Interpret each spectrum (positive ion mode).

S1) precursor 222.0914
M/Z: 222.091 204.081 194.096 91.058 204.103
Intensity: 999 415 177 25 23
ann: [C15H12NO+ (precursor)] [C15H10N+] [C14H12N+] - -
Interpretation: Likely formula C15H11NO ([M+H]+, ion C15H12NO+). Class: Indoles and derivatives. Eluted at 4.8 min.
Ranked candidates for C15H11NO [M+H]+: 3-benzylidene-1H-indol-2-one, O=C1Nc2ccccc2C1=Cc1ccccc1 21%; 10H-benzo[d][1]benzazocin-11-one, O=C1C=c2ccccc2=Cc2ccccc2N1 19%; something else 60%

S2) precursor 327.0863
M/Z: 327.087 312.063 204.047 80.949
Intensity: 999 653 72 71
ann: [C18H15O6+ (precursor)] [C17H12O6+•] - -
Interpretation: Likely formula C18H14O6 ([M+H]+, ion C18H15O6+). Eluted at 4.8 min.
Ranked candidates for C18H14O6 [M+H]+: COc1ccc(-c2cc(=O)c3c(OC)c4c(cc3o2)OCO4)cc1 (in silico) 15%; something else 85%

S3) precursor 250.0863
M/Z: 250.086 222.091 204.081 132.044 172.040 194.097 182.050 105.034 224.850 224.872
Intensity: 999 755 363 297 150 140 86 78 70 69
ann: [C16H12NO2+ (precursor)] [C15H12NO+] [C15H10N+] [C8H6NO+] [C10H6NO2+] [C14H12N+] - [C7H5O+] - -
Interpretation: Ion formula C16H12NO2+; adduct and structure open. Eluted at 4.7 min.

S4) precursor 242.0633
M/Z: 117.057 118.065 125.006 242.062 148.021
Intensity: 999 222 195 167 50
ann: [C8H7N+•] [C8H8N+] [C6H5OS+] [C14H12NOS+ (precursor)] [C8H6NS+]
Interpretation: Likely formula C14H11NOS ([M+H]+, ion C14H12NOS+). Eluted at 4.8 min.
Ranked candidates for C14H11NOS [M+H]+: 4-(1H-indol-3-yl-sulfanyl)phenol, Oc1ccc(Sc2c[nH]c3ccccc23)cc1 21%; Oc1ccccc1Sc1c[nH]c2ccccc12 (in silico) 15%; something else 64%

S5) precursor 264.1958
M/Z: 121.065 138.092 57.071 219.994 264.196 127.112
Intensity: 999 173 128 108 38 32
ann: [C8H9O+] [C8H12NO+] [C4H9+] - [C16H26NO2+ (precursor)] -
Interpretation: N-[2-(4-hydroxyphenyl)ethyl]octanamide, CCCCCCCC(=O)NCCc1ccc(O)cc1; C16H25NO2, [M+H]+. No standard was run. Class: Phenols. Eluted at 4.8 min.
Ranked candidates for C16H25NO2 [M+H]+: N-[2-(4-hydroxyphenyl)ethyl]octanamide, CCCCCCCC(=O)NCCc1ccc(O)cc1 91%; something else 9%

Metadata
Organism or sample type: Escherichia coli
Acquired on: Q Exactive HF
Preparation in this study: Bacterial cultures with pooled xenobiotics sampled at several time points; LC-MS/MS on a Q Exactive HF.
Sample: method: Q Exactive HF; treatment: control (no xenobiotics); time: time point 9
Study: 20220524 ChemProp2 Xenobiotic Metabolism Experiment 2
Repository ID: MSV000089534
